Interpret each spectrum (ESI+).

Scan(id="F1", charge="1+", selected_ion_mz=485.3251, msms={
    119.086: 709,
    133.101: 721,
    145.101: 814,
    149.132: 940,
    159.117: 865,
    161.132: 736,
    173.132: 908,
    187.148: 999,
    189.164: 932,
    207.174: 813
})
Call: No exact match. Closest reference: Asiatic Acid, CC1CCC2(C(=O)O)CCC3(C)C(=CCC4C5(C)CC(O)C(O)C(C)(CO)C5CCC43C)C2C1C ([M+H-H2O]+ 471.3469), shifted by +13.9793 (+O -H2). That gives C30H45O5+. The scaffold is a hypothesis. Retention 3.9 min.
Peak formulas, by exact mass: 119.086 = C9H11+; 133.101 = C10H13+; 145.101 = C11H13+; 149.132 = C11H17+; 159.117 = C12H15+; 161.132 = C12H17+; 173.132 = C13H17+; 187.148 = C14H19+; 189.164 = C14H21+

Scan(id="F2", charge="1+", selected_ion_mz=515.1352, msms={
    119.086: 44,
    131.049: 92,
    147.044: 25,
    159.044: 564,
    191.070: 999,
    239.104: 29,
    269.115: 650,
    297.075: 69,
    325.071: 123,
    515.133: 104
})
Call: No confident match or formula. Retention 4.5 min.

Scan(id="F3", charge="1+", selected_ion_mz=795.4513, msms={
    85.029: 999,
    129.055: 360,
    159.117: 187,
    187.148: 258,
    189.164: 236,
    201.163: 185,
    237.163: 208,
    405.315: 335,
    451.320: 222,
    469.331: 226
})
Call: Likely formula C42H66O14 ([M+H]+, ion C42H67O14+). Retention 4.0 min.
Peak formulas, by exact mass: 85.029 = C4H5O2+; 129.055 = C6H9O3+; 159.117 = C12H15+; 187.148 = C14H19+; 189.164 = C14H21+; 201.163 = C15H21+; 237.163 = C18H21+; 405.315 = C29H41O+; 451.320 = C30H43O3+; 469.331 = C30H45O4+

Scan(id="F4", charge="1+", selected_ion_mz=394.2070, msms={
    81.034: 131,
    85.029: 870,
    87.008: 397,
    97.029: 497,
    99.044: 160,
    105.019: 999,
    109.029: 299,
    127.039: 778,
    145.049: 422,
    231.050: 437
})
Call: Likely formula C17H28O9 ([M+NH4]+, ion C17H32NO9+). Retention 4.1 min.
Peak formulas, by exact mass: 81.034 = C5H5O+; 85.029 = C4H5O2+; 87.008 = C3H3O3+; 97.029 = C5H5O2+; 99.044 = C5H7O2+; 105.019 = C3H5O4+; 109.029 = C6H5O2+; 127.039 = C6H7O3+; 145.049 = C6H9O4+

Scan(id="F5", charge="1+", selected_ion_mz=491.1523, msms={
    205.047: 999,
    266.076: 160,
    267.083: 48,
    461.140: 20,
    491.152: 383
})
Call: Likely formula C22H28O11 ([M+Na]+, ion C22H28NaO11+). Retention 3.1 min.
Peak formulas, by exact mass: 205.047 = C9H10NaO4+; 266.076 = C11H15NaO6+•; 491.152 = precursor
Ranked candidates for C22H28O11 [M+Na]+: COc1cc(C(=O)C(CO)Oc2c(OC)cc(C(O)C(O)CO)cc2OC)cc(OC)c1O (in silico) 0.19; something else 0.81

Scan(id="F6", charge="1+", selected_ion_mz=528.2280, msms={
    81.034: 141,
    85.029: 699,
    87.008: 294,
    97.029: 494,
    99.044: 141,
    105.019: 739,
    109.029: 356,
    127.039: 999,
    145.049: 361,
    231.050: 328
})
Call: Likely formula C21H34O14 ([M+NH4]+, ion C21H38NO14+). Retention 3.3 min.
Peak formulas, by exact mass: 81.034 = C5H5O+; 85.029 = C4H5O2+; 87.008 = C3H3O3+; 97.029 = C5H5O2+; 99.044 = C5H7O2+; 105.019 = C3H5O4+; 109.029 = C6H5O2+; 127.039 = C6H7O3+; 145.049 = C6H9O4+; 231.050 = C9H11O7+

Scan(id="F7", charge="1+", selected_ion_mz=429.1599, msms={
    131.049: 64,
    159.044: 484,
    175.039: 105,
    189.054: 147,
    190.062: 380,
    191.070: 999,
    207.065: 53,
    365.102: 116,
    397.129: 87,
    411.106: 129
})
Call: No annotation. Retention 4.1 min.

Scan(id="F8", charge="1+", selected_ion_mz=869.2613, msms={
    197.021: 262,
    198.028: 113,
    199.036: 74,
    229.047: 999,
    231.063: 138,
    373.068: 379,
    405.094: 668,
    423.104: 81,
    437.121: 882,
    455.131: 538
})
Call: Unknown. Retention 4.3 min.

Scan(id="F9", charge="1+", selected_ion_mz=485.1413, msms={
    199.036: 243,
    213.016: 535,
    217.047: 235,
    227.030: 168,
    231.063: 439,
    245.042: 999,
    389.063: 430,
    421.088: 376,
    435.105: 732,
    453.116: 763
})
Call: Likely formula C23H26O10 ([M+Na]+, ion C23H26NaO10+). Retention 4.1 min.
Peak formulas, by exact mass: 199.036 = C10H8NaO3+; 213.016 = C10H6NaO4+; 217.047 = C10H10NaO4+; 231.063 = C11H12NaO4+; 245.042 = C11H10NaO5+; 453.116 = C22H22NaO9+ (loss of CH4O)

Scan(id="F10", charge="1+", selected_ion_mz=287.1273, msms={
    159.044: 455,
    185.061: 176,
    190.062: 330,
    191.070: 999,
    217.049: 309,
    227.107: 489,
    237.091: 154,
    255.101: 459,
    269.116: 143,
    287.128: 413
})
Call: The ion is C17H19O4+. Retention 4.7 min.
Peak formulas, by exact mass: 159.044 = C10H7O2+ (loss of C7H12O2); 185.061 = C12H9O2+ (loss of C5H10O2); 190.062 = C11H10O3+•; 191.070 = C11H11O3+ (loss of C6H8O); 217.049 = C12H9O4+ (loss of C5H10); 227.107 = C15H15O2+ (loss of C2H4O2); 237.091 = C16H13O2+ (loss of CH6O2); 255.101 = C16H15O3+ (loss of CH4O); 287.128 = precursor

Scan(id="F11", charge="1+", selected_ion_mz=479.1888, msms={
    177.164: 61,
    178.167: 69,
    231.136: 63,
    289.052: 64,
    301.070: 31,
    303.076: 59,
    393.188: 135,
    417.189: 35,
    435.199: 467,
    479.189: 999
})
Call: Likely formula C22H32O10 ([M+Na]+, ion C22H32NaO10+). Retention 3.7 min.
Peak formulas, by exact mass: 177.164 = C13H21+; 231.136 = C13H20NaO2+; 289.052 = C9H14NaO9+ (loss of C13H18O); 393.188 = C19H30NaO7+ (loss of C3H2O3); 417.189 = C21H30NaO7+ (loss of CH2O3); 435.199 = C21H32NaO8+ (loss of CO2); 479.189 = precursor
Ranked candidates for C22H32O10 [M+Na]+: CC1=CC(=O)CC(C)(C)C1C=CC(C)OC1OC(COC(=O)CC(=O)O)C(O)C(O)C1O (in silico) 0.16; something else 0.84

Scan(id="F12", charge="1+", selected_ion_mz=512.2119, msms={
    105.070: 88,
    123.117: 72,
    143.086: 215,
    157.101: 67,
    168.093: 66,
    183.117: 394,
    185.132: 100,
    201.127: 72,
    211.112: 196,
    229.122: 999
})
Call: Likely formula C24H30O11 ([M+NH4]+, ion C24H34NO11+). Retention 4.0 min.
Peak formulas, by exact mass: 105.070 = C8H9+; 123.117 = C9H15+; 143.086 = C11H11+; 157.101 = C12H13+; 183.117 = C14H15+; 185.132 = C14H17+; 201.127 = C14H17O+; 211.112 = C15H15O+; 229.122 = C15H17O2+

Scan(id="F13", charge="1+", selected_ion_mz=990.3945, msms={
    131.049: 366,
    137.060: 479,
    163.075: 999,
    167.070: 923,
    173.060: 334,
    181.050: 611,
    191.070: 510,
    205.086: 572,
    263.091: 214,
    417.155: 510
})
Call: Likely formula C48H60O21 ([M+NH4]+, ion C48H64NO21+). Likely class: Lignan glycosides. Retention 3.8 min.
Peak formulas, by exact mass: 131.049 = C9H7O+; 137.060 = C8H9O2+; 163.075 = C10H11O2+; 167.070 = C9H11O3+; 173.060 = C11H9O2+; 181.050 = C9H9O4+; 191.070 = C11H11O3+; 205.086 = C12H13O3+; 263.091 = C14H15O5+; 417.155 = C22H25O8+

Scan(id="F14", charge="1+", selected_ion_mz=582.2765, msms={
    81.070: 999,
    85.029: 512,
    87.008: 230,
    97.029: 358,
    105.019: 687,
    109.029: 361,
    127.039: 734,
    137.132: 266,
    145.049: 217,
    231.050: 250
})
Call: Likely formula C25H40O14 ([M+NH4]+, ion C25H44NO14+). Retention 3.9 min.
Peak formulas, by exact mass: 81.070 = C6H9+; 85.029 = C4H5O2+; 87.008 = C3H3O3+; 97.029 = C5H5O2+; 105.019 = C3H5O4+; 109.029 = C6H5O2+; 127.039 = C6H7O3+; 137.132 = C10H17+; 145.049 = C6H9O4+; 231.050 = C9H11O7+

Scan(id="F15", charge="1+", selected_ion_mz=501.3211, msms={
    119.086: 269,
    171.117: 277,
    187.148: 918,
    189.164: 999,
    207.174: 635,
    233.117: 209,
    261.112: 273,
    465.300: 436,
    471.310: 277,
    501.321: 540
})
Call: The ion is C30H45O6+. Likely class: Prenol lipids. Retention 5.3 min.
Peak formulas, by exact mass: 119.086 = C9H11+; 171.117 = C13H15+; 187.148 = C14H19+; 189.164 = C14H21+; 207.174 = C14H23O+; 233.117 = C14H17O3+; 261.112 = C15H17O4+; 465.300 = C30H41O4+ (loss of 2 H2O); 501.321 = precursor

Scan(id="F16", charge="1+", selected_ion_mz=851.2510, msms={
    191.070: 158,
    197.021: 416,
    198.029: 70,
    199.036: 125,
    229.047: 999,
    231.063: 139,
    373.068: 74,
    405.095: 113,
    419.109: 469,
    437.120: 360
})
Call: The ion is C44H44NaO16+. Likely class: Tetralins. Retention 5.1 min.
Peak formulas, by exact mass: 191.070 = C11H11O3+; 197.021 = C10H6NaO3+; 199.036 = C10H8NaO3+; 229.047 = C11H10NaO4+; 231.063 = C11H12NaO4+; 373.068 = C20H14NaO6+; 405.095 = C21H18NaO7+; 419.109 = C22H20NaO7+

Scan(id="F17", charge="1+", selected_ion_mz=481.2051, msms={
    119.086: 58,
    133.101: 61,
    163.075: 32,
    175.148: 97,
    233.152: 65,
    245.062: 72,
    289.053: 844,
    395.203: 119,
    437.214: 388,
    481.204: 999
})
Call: Likely formula C22H34O10 ([M+Na]+, ion C22H34NaO10+). Retention 3.7 min.
Peak formulas, by exact mass: 119.086 = C9H11+; 133.101 = C10H13+; 175.148 = C13H19+; 233.152 = C13H22NaO2+; 289.053 = C9H14NaO9+ (loss of C13H20O); 395.203 = C19H32NaO7+ (loss of C3H2O3); 437.214 = C21H34NaO8+ (loss of CO2); 481.204 = precursor
Ranked candidates for C22H34O10 [M+Na]+: CC1=CC(O)CC(C)(C)C1C=CC(C)OC1OC(COC(=O)CC(=O)O)C(O)C(O)C1O (in silico) 0.10; CC1=C(C=CC(C)O)C(C)(C)CC(OC2OC(COC(=O)CC(=O)O)C(O)C(O)C2O)C1 (in silico) 0.04; something else 0.86

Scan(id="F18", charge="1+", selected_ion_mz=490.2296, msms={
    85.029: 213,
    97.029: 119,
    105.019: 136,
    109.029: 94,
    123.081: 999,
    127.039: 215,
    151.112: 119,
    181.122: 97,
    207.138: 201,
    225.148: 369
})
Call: Likely formula C22H32O11 ([M+NH4]+, ion C22H36NO11+). Retention 3.6 min.
Peak formulas, by exact mass: 85.029 = C4H5O2+; 97.029 = C5H5O2+; 105.019 = C3H5O4+; 109.029 = C6H5O2+; 123.081 = C8H11O+; 127.039 = C6H7O3+; 151.112 = C10H15O+; 181.122 = C11H17O2+; 207.138 = C13H19O2+; 225.148 = C13H21O3+

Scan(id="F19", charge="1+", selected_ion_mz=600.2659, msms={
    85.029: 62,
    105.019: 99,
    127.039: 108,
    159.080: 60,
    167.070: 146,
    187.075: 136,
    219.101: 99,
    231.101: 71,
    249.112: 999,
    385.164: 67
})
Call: Likely formula C28H38O13 ([M+NH4]+, ion C28H42NO13+). Retention 3.4 min.
Peak formulas, by exact mass: 85.029 = C4H5O2+; 105.019 = C3H5O4+; 127.039 = C6H7O3+; 159.080 = C11H11O+; 167.070 = C9H11O3+; 187.075 = C12H11O2+; 219.101 = C13H15O3+; 231.101 = C14H15O3+; 249.112 = C14H17O4+

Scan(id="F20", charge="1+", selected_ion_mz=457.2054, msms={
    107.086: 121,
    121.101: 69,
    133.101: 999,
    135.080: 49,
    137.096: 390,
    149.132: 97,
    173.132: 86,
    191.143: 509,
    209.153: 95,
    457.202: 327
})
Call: The ion is C22H33O10+. Retention 3.7 min.
Peak formulas, by exact mass: 107.086 = C8H11+; 121.101 = C9H13+; 133.101 = C10H13+; 135.080 = C9H11O+; 137.096 = C9H13O+; 149.132 = C11H17+; 173.132 = C13H17+; 191.143 = C13H19O+; 209.153 = C13H21O2+

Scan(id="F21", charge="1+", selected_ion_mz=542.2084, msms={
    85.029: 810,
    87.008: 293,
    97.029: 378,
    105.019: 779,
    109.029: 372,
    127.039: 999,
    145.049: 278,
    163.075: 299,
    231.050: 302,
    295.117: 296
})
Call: Likely formula C21H32O15 ([M+NH4]+, ion C21H36NO15+). Retention 3.7 min.
Peak formulas, by exact mass: 85.029 = C4H5O2+; 87.008 = C3H3O3+; 97.029 = C5H5O2+; 105.019 = C3H5O4+; 109.029 = C6H5O2+; 127.039 = C6H7O3+; 145.049 = C6H9O4+; 163.075 = C10H11O2+; 231.050 = C9H11O7+; 295.117 = C15H19O6+

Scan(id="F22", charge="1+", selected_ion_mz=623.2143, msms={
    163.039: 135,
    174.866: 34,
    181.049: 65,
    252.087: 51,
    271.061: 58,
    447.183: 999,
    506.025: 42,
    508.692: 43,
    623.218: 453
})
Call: Likely formula C24H40O17 ([M+Na]+, ion C24H40NaO17+). This ion alone may not settle the call. Retention 3.1 min.
Peak formulas, by exact mass: 163.039 = C9H7O3+; 181.049 = C9H9O4+; 271.061 = C15H11O5+; 447.183 = C18H32NaO11+ (loss of C6H8O6); 623.218 = precursor

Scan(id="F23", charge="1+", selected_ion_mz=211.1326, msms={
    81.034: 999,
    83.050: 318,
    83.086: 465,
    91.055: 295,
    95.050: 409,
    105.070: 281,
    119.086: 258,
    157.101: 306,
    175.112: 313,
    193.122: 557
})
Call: The ion is C12H19O3+. Retention 3.9 min.
Peak formulas, by exact mass: 81.034 = C5H5O+ (loss of C7H14O2); 83.050 = C5H7O+ (loss of C7H12O2); 83.086 = C6H11+ (loss of C6H8O3); 91.055 = C7H7+ (loss of C5H12O3); 95.050 = C6H7O+ (loss of C6H12O2); 105.070 = C8H9+ (loss of C4H10O3); 119.086 = C9H11+ (loss of C3H8O3); 157.101 = C12H13+ (loss of 3 H2O); 175.112 = C12H15O+ (loss of 2 H2O); 193.122 = C12H17O2+ (loss of H2O)
Ranked candidates for C12H18O3 [M+H]+: 2-furan-octanoic acid, O=C(O)CCCCCCCc1ccco1 0.33; something else 0.67

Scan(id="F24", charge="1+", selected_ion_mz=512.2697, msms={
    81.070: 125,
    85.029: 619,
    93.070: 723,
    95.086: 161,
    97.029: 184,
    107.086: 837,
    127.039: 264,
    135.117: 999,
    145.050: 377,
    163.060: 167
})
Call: Likely formula C22H38O12 ([M+NH4]+, ion C22H42NO12+). Likely class: Prenol lipids. Retention 3.1 min.
Peak formulas, by exact mass: 81.070 = C6H9+; 85.029 = C4H5O2+; 93.070 = C7H9+; 95.086 = C7H11+; 97.029 = C5H5O2+; 107.086 = C8H11+; 127.039 = C6H7O3+; 135.117 = C10H15+; 145.050 = C6H9O4+; 163.060 = C6H11O5+

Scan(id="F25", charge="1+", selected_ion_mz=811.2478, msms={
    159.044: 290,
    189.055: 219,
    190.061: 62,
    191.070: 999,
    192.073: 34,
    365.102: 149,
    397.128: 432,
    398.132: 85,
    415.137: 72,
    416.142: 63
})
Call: No annotation. Retention 4.2 min.

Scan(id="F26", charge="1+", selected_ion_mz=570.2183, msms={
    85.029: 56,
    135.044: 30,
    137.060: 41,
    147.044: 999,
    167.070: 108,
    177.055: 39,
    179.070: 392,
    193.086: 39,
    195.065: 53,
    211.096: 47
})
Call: Putatively Prinsepiol-4-O-Beta-D-Glucopyranoside (C26H32O13, [M+NH4]+): COc1cc(C2OCC3(O)C(c4ccc(OC5OC(CO)C(O)C(O)C5O)c(OC)c4)OCC23O)ccc1O Isomers are not excluded. Compound class: Lignan glycosides. Retention 3.1 min.
Peak formulas, by exact mass: 85.029 = C4H5O2+; 135.044 = C8H7O2+; 137.060 = C8H9O2+; 147.044 = C9H7O2+; 167.070 = C9H11O3+; 177.055 = C10H9O3+; 179.070 = C10H11O3+; 195.065 = C10H11O4+

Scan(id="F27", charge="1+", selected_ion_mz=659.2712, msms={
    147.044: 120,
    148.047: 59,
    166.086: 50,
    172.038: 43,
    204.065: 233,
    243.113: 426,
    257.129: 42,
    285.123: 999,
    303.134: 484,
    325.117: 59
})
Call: The ion is C35H39N4O9+. Likely class: Tetrapyrroles and derivatives. Retention 4.2 min.
Peak formulas, by exact mass: 147.044 = C9H7O2+; 166.086 = C9H12NO2+; 204.065 = C11H10NO3+; 243.113 = C14H15N2O2+; 257.129 = C15H17N2O2+; 285.123 = C16H17N2O3+; 303.134 = C16H19N2O4+

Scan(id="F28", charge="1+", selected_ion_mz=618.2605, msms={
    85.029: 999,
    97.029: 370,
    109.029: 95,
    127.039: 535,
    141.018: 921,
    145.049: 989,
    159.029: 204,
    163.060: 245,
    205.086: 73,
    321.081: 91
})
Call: Likely formula C24H40O17 ([M+NH4]+, ion C24H44NO17+). Retention 3.1 min.
Peak formulas, by exact mass: 85.029 = C4H5O2+; 97.029 = C5H5O2+; 109.029 = C6H5O2+; 127.039 = C6H7O3+; 141.018 = C6H5O4+; 145.049 = C6H9O4+; 159.029 = C6H7O5+; 163.060 = C6H11O5+; 205.086 = C12H13O3+

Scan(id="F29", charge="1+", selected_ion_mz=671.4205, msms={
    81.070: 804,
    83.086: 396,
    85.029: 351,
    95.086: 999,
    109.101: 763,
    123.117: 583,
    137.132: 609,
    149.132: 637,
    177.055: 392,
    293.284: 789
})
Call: Likely formula C32H62O14 ([M+H]+, ion C32H63O14+). Retention 3.7 min.
Peak formulas, by exact mass: 81.070 = C6H9+; 83.086 = C6H11+; 85.029 = C4H5O2+; 95.086 = C7H11+; 109.101 = C8H13+; 123.117 = C9H15+; 137.132 = C10H17+; 149.132 = C11H17+; 177.055 = C10H9O3+; 293.284 = C20H37O+

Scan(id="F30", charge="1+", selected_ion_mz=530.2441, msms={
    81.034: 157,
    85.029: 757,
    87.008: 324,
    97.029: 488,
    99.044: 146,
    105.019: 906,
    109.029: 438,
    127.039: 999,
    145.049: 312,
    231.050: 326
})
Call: Likely formula C21H36O14 ([M+NH4]+, ion C21H40NO14+). Retention 3.4 min.
Peak formulas, by exact mass: 81.034 = C5H5O+; 85.029 = C4H5O2+; 87.008 = C3H3O3+; 97.029 = C5H5O2+; 99.044 = C5H7O2+; 105.019 = C3H5O4+; 109.029 = C6H5O2+; 127.039 = C6H7O3+; 145.049 = C6H9O4+; 231.050 = C9H11O7+

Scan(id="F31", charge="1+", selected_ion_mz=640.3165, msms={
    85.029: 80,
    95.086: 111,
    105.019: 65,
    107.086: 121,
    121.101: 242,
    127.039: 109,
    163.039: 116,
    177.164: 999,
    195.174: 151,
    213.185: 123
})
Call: Likely formula C28H46O15 ([M+NH4]+, ion C28H50NO15+). Likely class: Prenol lipids. Retention 3.3 min.
Peak formulas, by exact mass: 85.029 = C4H5O2+; 95.086 = C7H11+; 105.019 = C3H5O4+; 107.086 = C8H11+; 121.101 = C9H13+; 127.039 = C6H7O3+; 163.039 = C9H7O3+; 177.164 = C13H21+; 195.174 = C13H23O+; 213.185 = C13H25O2+

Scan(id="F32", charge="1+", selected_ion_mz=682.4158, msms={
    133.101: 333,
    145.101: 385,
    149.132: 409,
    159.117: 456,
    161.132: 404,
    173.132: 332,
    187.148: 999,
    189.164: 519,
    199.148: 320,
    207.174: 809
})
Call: Likely formula C36H56O11 ([M+NH4]+, ion C36H60NO11+). Likely class: Prenol lipids. Retention 3.9 min.
Peak formulas, by exact mass: 133.101 = C10H13+; 145.101 = C11H13+; 149.132 = C11H17+; 159.117 = C12H15+; 161.132 = C12H17+; 173.132 = C13H17+; 187.148 = C14H19+; 189.164 = C14H21+; 199.148 = C15H19+; 207.174 = C14H23O+

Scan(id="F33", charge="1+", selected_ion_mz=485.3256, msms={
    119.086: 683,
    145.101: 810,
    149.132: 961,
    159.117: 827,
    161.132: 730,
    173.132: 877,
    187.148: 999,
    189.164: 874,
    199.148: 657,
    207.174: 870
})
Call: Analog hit: Machaerogenin | CC1(CO)CC2C3=CCC4C5(C)CCC(O)C(C)(C)C5CCC4(C)C3(C)CCC23CC1OC3=O | [M+H]+ | delta +13.9793 | +O -H2. Ion C30H45O5+, neutral C30H44O5. Treat the relationship as a lead only. Retention 4.3 min.
Peak formulas, by exact mass: 119.086 = C9H11+; 145.101 = C11H13+; 149.132 = C11H17+; 159.117 = C12H15+; 161.132 = C12H17+; 173.132 = C13H17+; 187.148 = C14H19+; 189.164 = C14H21+; 199.148 = C15H19+

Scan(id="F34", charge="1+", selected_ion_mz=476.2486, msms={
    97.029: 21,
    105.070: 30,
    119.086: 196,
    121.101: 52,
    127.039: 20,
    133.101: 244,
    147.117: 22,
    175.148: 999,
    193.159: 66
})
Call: Likely formula C22H34O10 ([M+NH4]+, ion C22H38NO10+). Retention 3.7 min.
Peak formulas, by exact mass: 119.086 = C9H11+; 121.101 = C9H13+; 133.101 = C10H13+; 175.148 = C13H19+; 193.159 = C13H21O+
Ranked candidates for C22H34O10 [M+NH4]+: CC1=CC(=O)CC(C)(C)C1CCC(C)OC1OC(COC(=O)CC(=O)O)C(O)C(O)C1O 0.26; something else 0.74

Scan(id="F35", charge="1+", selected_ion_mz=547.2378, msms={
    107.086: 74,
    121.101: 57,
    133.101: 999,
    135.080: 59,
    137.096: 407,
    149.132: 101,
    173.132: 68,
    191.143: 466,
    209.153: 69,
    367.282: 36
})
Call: Likely formula C25H38O13 ([M+H]+, ion C25H39O13+). Likely class: Fatty Acyls. Retention 3.5 min.
Peak formulas, by exact mass: 107.086 = C8H11+; 121.101 = C9H13+; 133.101 = C10H13+; 135.080 = C9H11O+; 137.096 = C9H13O+; 149.132 = C11H17+; 173.132 = C13H17+; 191.143 = C13H19O+; 209.153 = C13H21O2+
Ranked candidates for C25H38O13 [M+H]+: CC1=CC(=O)CC(C)(C)C1C=CC(C)OC1OC(CO)C(O)C(O)C1OC1OC(C(=O)O)C(O)C(O)C1O 0.18; CC1=CC(=O)CC(C)(C)C1C=CC(C)OC1OC(CO)C(OC2OC(C(=O)O)C(O)C(O)C2O)C(O)C1O 0.15; CC1=CC(=O)CC(C)(C)C1C=CC(C)OC1OC(CO)C(O)C(OC2OC(C(=O)O)C(O)C(O)C2O)C1O (in silico) 0.04; something else 0.63

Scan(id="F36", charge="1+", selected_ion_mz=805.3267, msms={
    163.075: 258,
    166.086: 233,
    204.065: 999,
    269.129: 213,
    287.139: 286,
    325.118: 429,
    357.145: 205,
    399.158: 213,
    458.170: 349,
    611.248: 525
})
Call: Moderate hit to Ep-PxB-5, C=CC1=C(C)C(=Cc2[nH]c(C3c4[nH]c(Cc5[nH]c(C=O)c(C)c5CCOC5OC(CO)C(O)C(O)C5O)c(C)c4C(=O)C3C(=O)OC)c(CCC(=O)O)c2C)NC1=O; C41H48N4O13 as [M+H]+. The formula is firmer than the structure. Retention 4.2 min.
Peak formulas, by exact mass: 166.086 = C9H12NO2+; 204.065 = C11H10NO3+; 269.129 = C16H17N2O2+; 287.139 = C16H19N2O3+; 325.118 = C18H17N2O4+; 357.145 = C19H21N2O5+; 399.158 = C24H21N3O3+•; 458.170 = C23H26N2O8+•

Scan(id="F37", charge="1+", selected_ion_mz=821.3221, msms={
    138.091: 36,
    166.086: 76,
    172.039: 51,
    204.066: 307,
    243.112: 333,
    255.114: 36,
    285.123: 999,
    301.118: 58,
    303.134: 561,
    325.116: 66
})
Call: Likely formula C41H48N4O14 ([M+H]+, ion C41H49N4O14+). Likely class: Tetrapyrroles and derivatives. Retention 3.8 min.
Peak formulas, by exact mass: 166.086 = C9H12NO2+; 172.039 = C10H6NO2+; 204.066 = C11H10NO3+; 243.112 = C14H15N2O2+; 285.123 = C16H17N2O3+; 301.118 = C16H17N2O4+; 303.134 = C16H19N2O4+
Ranked candidates: COC(=O)C1C(=O)c2c([nH]c(Cc3[nH]c(C=O)c(C)c3CCOC3OC(CO)C(O)C(O)C3O)c2C)C1c1[nH]c(C=C2NC(=O)C(C3CO3)=C2C)c(C)c1CCC(=O)O as [M+H]+ (in silico) 0.10; Ep-PxB-2, COC(=O)C1C(=O)c2c([nH]c(Cc3[nH]c(C=O)c(C)c3CCOC3OC(CO)C(O)C(O)C3O)c2C)C1c1[nH]c(C=C2NC(=O)C(C(O)CO)=C2C)c(C)c1CCC(=O)O as [M+H-H2O]+ 0.04; COC(=O)C1C(=O)c2c([nH]c(Cc3[nH]c(C=O)c(C)c3CCOC3OC(CO)C=C(O)C3O)c2C)C1c1[nH]c(C=C2NC(=O)C(C(O)CO)=C2C)c(C)c1CCC(=O)O as [M+H]+ (in silico) 0.03; something else 0.83

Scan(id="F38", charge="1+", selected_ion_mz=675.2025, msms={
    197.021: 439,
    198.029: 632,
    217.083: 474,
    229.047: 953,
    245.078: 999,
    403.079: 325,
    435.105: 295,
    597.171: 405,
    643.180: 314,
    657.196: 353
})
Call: Formula only (level 4): C28H34F3N4O10P, [M+H]+. Retention 4.8 min.
Peak formulas, by exact mass: 643.180 = C27H31F3N4O9P+ (loss of CH4O); 657.196 = C28H33F3N4O9P+ (loss of H2O)

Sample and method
Sample origin: Stachytarpheta cayennensis
Mass spectrometer: Q Exactive
Latitude and longitude as deposited: 21.62 N, 158.02 W
Material: plant
Extract: methanol-water (4:1)
Method: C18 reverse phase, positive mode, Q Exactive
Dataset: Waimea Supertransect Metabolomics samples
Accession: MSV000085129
